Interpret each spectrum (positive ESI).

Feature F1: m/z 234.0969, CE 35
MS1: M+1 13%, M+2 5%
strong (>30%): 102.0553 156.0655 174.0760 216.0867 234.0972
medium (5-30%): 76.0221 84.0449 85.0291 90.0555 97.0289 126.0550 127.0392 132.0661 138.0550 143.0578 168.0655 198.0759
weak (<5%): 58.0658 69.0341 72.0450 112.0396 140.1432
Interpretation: Composition C9H16NO6+; not identified further. Class: Carboxylic acids and derivatives. (p = 1.00). It comes off at 7.9 min.
Peaks: 72.0450 C3H6NO+; 84.0449 C4H6NO+; 85.0291 C4H5O2+; 90.0555 C3H8NO2+; 97.0289 C5H5O2+; 102.0553 C4H8NO2+; 112.0396 C5H6NO2+; 126.0550 C6H8NO2+; 127.0392 C6H7O3+; 132.0661 C5H10NO3+; 138.0550 C7H8NO2+; 156.0655 C7H10NO3+; 168.0655 C8H10NO3+; 174.0760 C7H12NO4+; 198.0759 C9H12NO4+; 216.0867 C9H14NO5+; 234.0972 C9H16NO6+ precursor

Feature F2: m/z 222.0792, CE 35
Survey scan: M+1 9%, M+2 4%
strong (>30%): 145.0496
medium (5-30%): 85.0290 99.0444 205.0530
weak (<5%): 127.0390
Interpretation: Composition C8H16NO4S+; not identified further. (p = 0.97). It comes off at 8.0 min.
Peaks: 85.0290 C4H5O2+; 99.0444 C5H7O2+; 127.0390 C6H7O3+; 145.0496 C6H9O4+; 205.0530 C8H13O4S+

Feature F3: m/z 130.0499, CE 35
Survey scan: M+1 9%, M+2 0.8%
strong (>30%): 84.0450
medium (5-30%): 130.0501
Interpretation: Composition C5H8NO3+; not identified further. May be an in-source fragment. (p = 1.00). It comes off at 8.0 min.
Peaks: 84.0450 C4H6NO+; 130.0501 C5H8NO3+ precursor

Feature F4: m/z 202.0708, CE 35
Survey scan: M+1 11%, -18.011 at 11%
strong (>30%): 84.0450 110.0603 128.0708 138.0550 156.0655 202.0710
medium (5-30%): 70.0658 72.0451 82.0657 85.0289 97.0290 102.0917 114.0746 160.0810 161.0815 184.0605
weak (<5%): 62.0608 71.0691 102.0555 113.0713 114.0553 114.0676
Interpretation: Composition C8H12NO5+; not identified further. Class: Carboxylic acids and derivatives. (p = 0.99). It comes off at 8.0 min.
Peaks: 70.0658 C4H8N+; 72.0451 C3H6NO+; 82.0657 C5H8N+; 84.0450 C4H6NO+; 85.0289 C4H5O2+; 97.0290 C5H5O2+; 102.0917 C5H12NO+; 110.0603 C6H8NO+; 128.0708 C6H10NO2+; 138.0550 C7H8NO2+; 156.0655 C7H10NO3+; 184.0605 C8H10NO4+; 202.0710 C8H12NO5+ precursor
Candidates for C8H13NO6 [M+H-H2O]+, with the chance of each: 2-(1-carboxyethylamino)pentanedioic acid, CC(NC(CCC(=O)O)C(=O)O)C(=O)O 0.18; something else 0.82

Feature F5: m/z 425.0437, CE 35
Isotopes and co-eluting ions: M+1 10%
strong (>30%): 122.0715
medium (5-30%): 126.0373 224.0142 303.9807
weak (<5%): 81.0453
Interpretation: Composition C12H19N4O7P2S+; not identified further. Class: Diazines. (p = 1.00). It comes off at 8.1 min.
Peaks: 126.0373 C6H8NS+
Candidates for C12H18N4O7P2S [M+H]+, with the chance of each: Thiamine pyrophosphate, Cc1ncc(C[n+]2csc(CCOP(=O)([O-])OP(=O)(O)O)c2C)c(N)n1 0.30; something else 0.70

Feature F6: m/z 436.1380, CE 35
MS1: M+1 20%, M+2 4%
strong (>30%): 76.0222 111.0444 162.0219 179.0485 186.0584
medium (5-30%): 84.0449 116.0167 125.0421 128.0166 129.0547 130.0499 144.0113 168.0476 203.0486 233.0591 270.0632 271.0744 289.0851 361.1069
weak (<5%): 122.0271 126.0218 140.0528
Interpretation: Likely formula C16H25N3O9S ([M+H]+, ion C16H26N3O9S+). Class: Carboxylic acids and derivatives. (p = 0.94). It comes off at 8.1 min.
Peaks: 76.0222 C2H6NS+; 84.0449 C4H6NO+; 111.0444 C6H7O2+; 116.0167 C4H6NOS+; 122.0271 C3H8NO2S+; 125.0421 C7H9S+; 126.0218 C2H8NO3S+; 128.0166 C5H6NOS+; 129.0547 C6H9O3+; 130.0499 C5H8NO3+; 140.0528 C7H10NS+; 144.0113 C5H6NO2S+; 162.0219 C5H8NO3S+; 168.0476 C8H10NOS+; 186.0584 C8H12NO2S+; 233.0591 C8H13N2O4S+; 361.1069 C14H21N2O7S+

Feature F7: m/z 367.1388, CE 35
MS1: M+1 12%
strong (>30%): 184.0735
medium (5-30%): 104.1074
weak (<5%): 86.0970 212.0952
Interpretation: Composition C10H29N2O8P2+; not identified further. Another ion of the same compound would help confirm this. (p = 0.96). It comes off at 8.1 min.
Peaks: 86.0970 C5H12N+; 104.1074 C5H14NO+; 184.0735 C5H15NO4P+

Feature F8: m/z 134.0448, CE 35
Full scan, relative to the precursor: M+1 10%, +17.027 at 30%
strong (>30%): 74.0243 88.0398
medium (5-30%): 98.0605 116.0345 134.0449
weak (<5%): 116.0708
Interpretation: [M+H]+ of C4H7NO4: Aspartic acid, NC(CC(=O)O)C(=O)O. Class: Carboxylic acids and derivatives. (p = 0.97). It comes off at 8.2 min.
Peaks: 74.0243 C2H4NO2+; 88.0398 C3H6NO2+; 116.0345 C4H6NO3+; 134.0449 C4H8NO4+ precursor
Candidates for C4H7NO4 [M+H]+, with the chance of each: Aspartic acid, NC(CC(=O)O)C(=O)O 0.97; something else 0.03

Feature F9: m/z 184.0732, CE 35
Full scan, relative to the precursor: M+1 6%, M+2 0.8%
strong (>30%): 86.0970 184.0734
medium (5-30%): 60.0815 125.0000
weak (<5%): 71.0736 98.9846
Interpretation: Composition C5H15NO4P+; not identified further. (p = 1.00). It comes off at 8.2 min.
Peaks: 60.0815 C3H10N+; 86.0970 C5H12N+; 98.9846 H4O4P+; 125.0000 C2H6O4P+; 184.0734 C5H15NO4P+ precursor

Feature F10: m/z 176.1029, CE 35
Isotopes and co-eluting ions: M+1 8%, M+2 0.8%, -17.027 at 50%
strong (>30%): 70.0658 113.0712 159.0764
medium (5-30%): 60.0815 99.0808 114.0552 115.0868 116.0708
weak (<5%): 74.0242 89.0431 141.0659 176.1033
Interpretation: Putatively Citrulline (C6H13N3O3, [M+H]+): NC(=O)NCCCC(N)C(=O)O. Compound class: Organic acids and derivatives > Carboxylic acids and derivatives. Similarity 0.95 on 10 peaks. It comes off at 8.2 min.
Peaks: 70.0658 C4H8N+; 113.0712 C5H9N2O+; 114.0552 C5H8NO2+; 115.0868 C5H11N2O+; 116.0708 C5H10NO2+ (piece *CCCC(N)C(=O)O); 141.0659 C6H9N2O2+; 159.0764 C6H11N2O3+; 176.1033 C6H14N3O3+ precursor

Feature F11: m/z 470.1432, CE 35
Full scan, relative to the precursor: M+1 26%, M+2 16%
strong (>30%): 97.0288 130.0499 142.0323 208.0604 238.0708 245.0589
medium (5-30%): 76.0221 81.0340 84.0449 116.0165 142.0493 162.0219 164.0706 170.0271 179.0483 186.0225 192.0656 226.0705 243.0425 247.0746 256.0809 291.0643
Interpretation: Likely formula C16H27N3O11S ([M+H]+, ion C16H28N3O11S+). Class: Carboxylic acids and derivatives. (p = 0.90). It comes off at 8.2 min.
Peaks: 76.0221 C2H6NS+; 81.0340 C5H5O+; 84.0449 C4H6NO+; 97.0288 C5H5O2+; 116.0165 C4H6NOS+; 130.0499 C5H8NO3+; 142.0323 C6H8NOS+; 142.0493 C6H8NO3+; 162.0219 C5H8NO3S+; 164.0706 C9H10NO2+; 170.0271 C7H8NO2S+; 186.0225 C7H8NO3S+; 192.0656 C10H10NO3+; 208.0604 C10H10NO4+
Candidates for C16H27N3O11S [M+H]+, with the chance of each: O=C(O)CNC(=O)C(CS)NC(=O)CCC(NCC(=O)C(O)C(O)C(O)CO)C(=O)O (in silico) 0.07; O=CC(NC(CCC(=O)NC(CS)C(=O)NCC(=O)O)C(=O)O)C(O)C(O)C(O)CO (in silico) 0.06; something else 0.87

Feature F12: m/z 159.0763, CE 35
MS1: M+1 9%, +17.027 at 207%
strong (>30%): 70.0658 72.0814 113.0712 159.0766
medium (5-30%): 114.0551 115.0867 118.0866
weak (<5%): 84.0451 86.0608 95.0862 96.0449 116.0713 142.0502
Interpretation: Composition C6H11N2O3+; not identified further. (p = 0.99). It comes off at 8.2 min.
Peaks: 70.0658 C4H8N+; 72.0814 C4H10N+; 113.0712 C5H9N2O+; 114.0551 C5H8NO2+; 115.0867 C5H11N2O+; 116.0713 C5H10NO2+; 159.0766 C6H11N2O3+ precursor

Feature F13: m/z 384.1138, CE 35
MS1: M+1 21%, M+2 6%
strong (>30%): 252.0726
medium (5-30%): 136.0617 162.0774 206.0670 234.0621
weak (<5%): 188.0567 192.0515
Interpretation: S-N6-succinyladenosine, C14H17N5O8, [M+H]+, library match (level 2). SMILES O=C(O)CC(Nc1ncnc2c1ncn2C1OC(CO)C(O)C1O)C(=O)O. (Purine nucleosides). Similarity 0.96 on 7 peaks. It comes off at 8.2 min.
Peaks: 252.0726 C9H10N5O4+ (piece *n1cnc2c(NC(CC(=O)O)C(=O)O)ncnc21)

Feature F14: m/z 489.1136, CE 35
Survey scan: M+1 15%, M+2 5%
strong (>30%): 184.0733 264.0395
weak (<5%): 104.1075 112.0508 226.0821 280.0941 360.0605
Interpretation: C14H26N4O11P2, seen as [M+H]+. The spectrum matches Citicoline, C[N+](C)(C)CCOP(=O)(O)OP(=O)([O-])OCC1OC(n2ccc(N)nc2=O)C(O)C1O (MSI level 2). (Nucleosides, nucleotides, and analogues > Pyrimidine nucleotides). It comes off at 8.3 min.
Peaks: 104.1075 C5H14NO+ choline

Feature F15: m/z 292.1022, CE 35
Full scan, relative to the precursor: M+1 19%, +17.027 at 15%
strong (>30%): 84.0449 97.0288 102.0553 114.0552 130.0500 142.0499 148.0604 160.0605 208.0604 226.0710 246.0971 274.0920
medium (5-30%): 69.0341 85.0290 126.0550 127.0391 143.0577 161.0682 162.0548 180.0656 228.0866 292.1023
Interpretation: Composition C11H18NO8+; not identified further. Class: Carboxylic acids and derivatives. (p = 1.00). It comes off at 8.3 min.
Peaks: 69.0341 C4H5O+; 84.0449 C4H6NO+; 85.0290 C4H5O2+; 97.0288 C5H5O2+; 102.0553 C4H8NO2+; 114.0552 C5H8NO2+; 126.0550 C6H8NO2+; 127.0391 C6H7O3+; 130.0500 C5H8NO3+; 142.0499 C6H8NO3+; 148.0604 C5H10NO4+; 160.0605 C6H10NO4+; 162.0548 C9H8NO2+; 180.0656 C9H10NO3+; 208.0604 C10H10NO4+; 226.0710 C10H12NO5+; 228.0866 C10H14NO5+; 246.0971 C10H16NO6+; 274.0920 C11H16NO7+; 292.1023 C11H18NO8+ precursor

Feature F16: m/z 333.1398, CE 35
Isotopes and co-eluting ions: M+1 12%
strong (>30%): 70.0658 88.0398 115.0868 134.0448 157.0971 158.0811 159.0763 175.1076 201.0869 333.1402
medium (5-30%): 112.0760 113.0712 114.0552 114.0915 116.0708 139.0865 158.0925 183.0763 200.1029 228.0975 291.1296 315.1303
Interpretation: Likely formula C12H20N4O7 ([M+H]+, ion C12H21N4O7+). Class: Carboxylic acids and derivatives. (p = 0.98). It comes off at 8.4 min.
Peaks: 70.0658 C4H8N+; 88.0398 C3H6NO2+; 112.0760 C6H10NO+; 113.0712 C5H9N2O+; 114.0552 C5H8NO2+; 114.0915 C6H12NO+; 115.0868 C5H11N2O+; 116.0708 C5H10NO2+; 134.0448 C4H8NO4+; 139.0865 C7H11N2O+; 157.0971 C7H13N2O2+; 158.0811 C7H12NO3+; 158.0925 C6H12N3O2+; 159.0763 C6H11N2O3+; 175.1076 C7H15N2O3+; 183.0763 C8H11N2O3+; 200.1029 C8H14N3O3+; 201.0869 C8H13N2O4+; 228.0975 C9H14N3O4+; 291.1296 C10H19N4O6+; 315.1303 C12H19N4O6+; 333.1402 C12H21N4O7+ precursor
Candidates for C12H20N4O7 [M+H]+, with the chance of each: CC(=O)NC(CCCNC(=N)NC(CC(=O)O)C(=O)O)C(=O)O (in silico) 0.22; something else 0.78

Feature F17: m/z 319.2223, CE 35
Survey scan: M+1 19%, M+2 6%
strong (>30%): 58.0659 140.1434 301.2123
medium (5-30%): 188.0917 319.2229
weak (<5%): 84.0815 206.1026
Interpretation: Likely formula C15H30N2O5 ([M+H]+, ion C15H31N2O5+). Class: Organooxygen compounds. (p = 0.81). It comes off at 8.4 min.
Peaks: 58.0659 C3H8N+; 140.1434 C9H18N+; 188.0917 C8H14NO4+; 301.2123 C15H29N2O4+; 319.2229 C15H31N2O5+ precursor
Candidates for C15H30N2O5 [M+H]+, with the chance of each: CC1(C)CC(NC(C=O)C(O)C(O)C(O)CO)CC(C)(C)N1 (in silico) 0.20; something else 0.80

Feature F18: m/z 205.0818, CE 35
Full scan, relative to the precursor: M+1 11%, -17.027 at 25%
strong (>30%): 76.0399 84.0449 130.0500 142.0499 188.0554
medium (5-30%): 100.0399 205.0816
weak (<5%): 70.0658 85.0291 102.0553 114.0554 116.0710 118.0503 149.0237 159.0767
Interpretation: Putatively Glutamylglycine (C7H12N2O5, [M+H]+): NC(CCC(=O)NCC(=O)O)C(=O)O. Class: Carboxylic acids and derivatives. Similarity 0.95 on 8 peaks. It comes off at 8.4 min.
Peaks: 76.0399 C2H6NO2+; 84.0449 C4H6NO+; 102.0553 C4H8NO2+ (piece *CCC(N)C(=O)O); 114.0554 C5H8NO2+; 130.0500 C5H8NO3+; 142.0499 C6H8NO3+; 159.0767 C6H11N2O3+; 188.0554 C7H10NO5+; 205.0816 C7H13N2O5+ precursor

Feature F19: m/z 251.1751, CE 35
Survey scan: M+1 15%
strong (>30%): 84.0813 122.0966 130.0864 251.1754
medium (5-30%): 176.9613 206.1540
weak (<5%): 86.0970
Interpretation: Composition C14H23N2O2+; not identified further. Class: Carboxylic acids and derivatives. (p = 1.00). It comes off at 8.5 min.
Peaks: 84.0813 C5H10N+; 122.0966 C8H12N+; 130.0864 C6H12NO2+; 206.1540 C13H20NO+; 251.1754 C14H23N2O2+ precursor
Candidates, with the chance of each: 2-amino-6-(5-ethyl-2-methylpyridin-1-ium-1-yl)hexanoic acid, CCc1ccc(C)[n+](CCCCC(N)C(=O)O)c1 as [M]+ 0.34; 6-amino-2-(2-phenylethylamino)hexanoic acid, NCCCCC(NCCc1ccccc1)C(=O)O as [M+H]+ 0.04; something else 0.62

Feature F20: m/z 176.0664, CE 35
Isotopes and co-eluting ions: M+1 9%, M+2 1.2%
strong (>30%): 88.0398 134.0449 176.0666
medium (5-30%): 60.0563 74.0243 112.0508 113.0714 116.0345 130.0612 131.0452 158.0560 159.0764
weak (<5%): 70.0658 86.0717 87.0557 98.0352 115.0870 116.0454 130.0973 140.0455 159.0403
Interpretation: Neutral formula C5H9N3O4 ([M+H]+); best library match Guanidinosuccinate, SMILES O=C(O)CC(N=C(N)N)C(=O)O. (Organic acids and derivatives > Carboxylic acids and derivatives). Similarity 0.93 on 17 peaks. It comes off at 8.5 min.
Peaks: 74.0243 C2H4NO2+; 86.0717 C3H8N3+; 87.0557 C3H7N2O+; 88.0398 C3H6NO2+; 98.0352 C3H4N3O+; 112.0508 C4H6N3O+; 116.0345 C4H6NO3+; 116.0454 C3H6N3O2+; 130.0612 C4H8N3O2+; 131.0452 C4H7N2O3+; 134.0449 C4H8NO4+; 140.0455 C5H6N3O2+; 158.0560 C5H8N3O3+; 159.0403 C5H7N2O4+; 176.0666 C5H10N3O4+ precursor

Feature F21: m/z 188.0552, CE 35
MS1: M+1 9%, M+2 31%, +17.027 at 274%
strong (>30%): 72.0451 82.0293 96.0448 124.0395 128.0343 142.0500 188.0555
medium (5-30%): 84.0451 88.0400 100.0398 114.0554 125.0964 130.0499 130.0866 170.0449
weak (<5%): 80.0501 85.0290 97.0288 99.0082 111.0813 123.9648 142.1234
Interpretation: Likely formula C7H9NO5 ([M+H]+, ion C7H10NO5+). Class: Carboxylic acids and derivatives. (p = 0.85). It comes off at 8.6 min.
Peaks: 72.0451 C3H6NO+; 82.0293 C4H4NO+; 84.0451 C4H6NO+; 88.0400 C3H6NO2+; 96.0448 C5H6NO+; 100.0398 C4H6NO2+; 114.0554 C5H8NO2+; 124.0395 C6H6NO2+; 128.0343 C5H6NO3+; 130.0499 C5H8NO3+; 142.0500 C6H8NO3+; 170.0449 C7H8NO4+; 188.0555 C7H10NO5+ precursor
Candidates for C7H9NO5 [M+H]+, with the chance of each: O=CC=CNC(CC(=O)O)C(=O)O (in silico) 0.19; 2-[(2-oxocyclopropyl)amino]butanedioic acid, O=C(O)CC(NC1CC1=O)C(=O)O 0.03; something else 0.78

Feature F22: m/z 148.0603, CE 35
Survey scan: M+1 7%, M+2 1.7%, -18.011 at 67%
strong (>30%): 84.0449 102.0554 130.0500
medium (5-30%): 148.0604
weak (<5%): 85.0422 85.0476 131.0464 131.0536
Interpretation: glutamic acid, C5H9NO4, [M+H]+, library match (level 2). SMILES NC(CCC(=O)O)C(=O)O. Belongs to Organic acids and derivatives / Carboxylic acids and derivatives. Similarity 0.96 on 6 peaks. It comes off at 8.6 min.
Peaks: 84.0449 C4H6NO+; 102.0554 C4H8NO2+; 130.0500 C5H8NO3+; 148.0604 C5H10NO4+ precursor

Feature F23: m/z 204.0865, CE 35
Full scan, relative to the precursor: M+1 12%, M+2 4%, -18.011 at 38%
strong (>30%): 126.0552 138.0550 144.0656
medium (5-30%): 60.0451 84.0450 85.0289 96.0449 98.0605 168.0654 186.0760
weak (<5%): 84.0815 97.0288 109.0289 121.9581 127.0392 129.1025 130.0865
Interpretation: Composition C8H14NO5+; not identified further. Class: Organooxygen compounds. (p = 1.00). It comes off at 8.7 min.
Peaks: 60.0451 C2H6NO+; 84.0450 C4H6NO+; 85.0289 C4H5O2+; 96.0449 C5H6NO+; 97.0288 C5H5O2+; 98.0605 C5H8NO+; 109.0289 C6H5O2+; 126.0552 C6H8NO2+; 127.0392 C6H7O3+; 138.0550 C7H8NO2+; 144.0656 C6H10NO3+; 168.0654 C8H10NO3+; 186.0760 C8H12NO4+

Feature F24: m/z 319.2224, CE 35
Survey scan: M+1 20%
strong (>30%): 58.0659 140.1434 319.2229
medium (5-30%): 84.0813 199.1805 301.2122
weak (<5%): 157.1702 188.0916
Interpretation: Likely formula C15H30N2O5 ([M+H]+, ion C15H31N2O5+). Class: Organooxygen compounds. (p = 0.80). It comes off at 8.8 min.
Peaks: 58.0659 C3H8N+; 84.0813 C5H10N+; 140.1434 C9H18N+; 157.1702 C9H21N2+; 199.1805 C11H23N2O+; 301.2122 C15H29N2O4+; 319.2229 C15H31N2O5+ precursor
Candidates for C15H30N2O5 [M+H]+, with the chance of each: CC1(C)CC(NC(C=O)C(O)C(O)C(O)CO)CC(C)(C)N1 (in silico) 0.20; something else 0.80

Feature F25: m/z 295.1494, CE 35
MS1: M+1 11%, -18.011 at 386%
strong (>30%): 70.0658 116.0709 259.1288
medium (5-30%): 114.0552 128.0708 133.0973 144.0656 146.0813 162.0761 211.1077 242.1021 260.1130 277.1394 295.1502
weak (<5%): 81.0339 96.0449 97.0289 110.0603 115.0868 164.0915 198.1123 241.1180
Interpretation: Likely formula C11H22N2O7 ([M+H]+, ion C11H23N2O7+). (p = 0.96). It comes off at 8.8 min.
Peaks: 70.0658 C4H8N+; 96.0449 C5H6NO+; 114.0552 C5H8NO2+; 115.0868 C5H11N2O+; 116.0709 C5H10NO2+; 128.0708 C6H10NO2+; 133.0973 C5H13N2O2+; 144.0656 C6H10NO3+; 146.0813 C6H12NO3+; 162.0761 C6H12NO4+; 198.1123 C10H16NO3+; 211.1077 C10H15N2O3+; 241.1180 C11H17N2O4+; 242.1021 C11H16NO5+; 259.1288 C11H19N2O5+; 260.1130 C11H18NO6+; 277.1394 C11H21N2O6+; 295.1502 C11H23N2O7+ precursor

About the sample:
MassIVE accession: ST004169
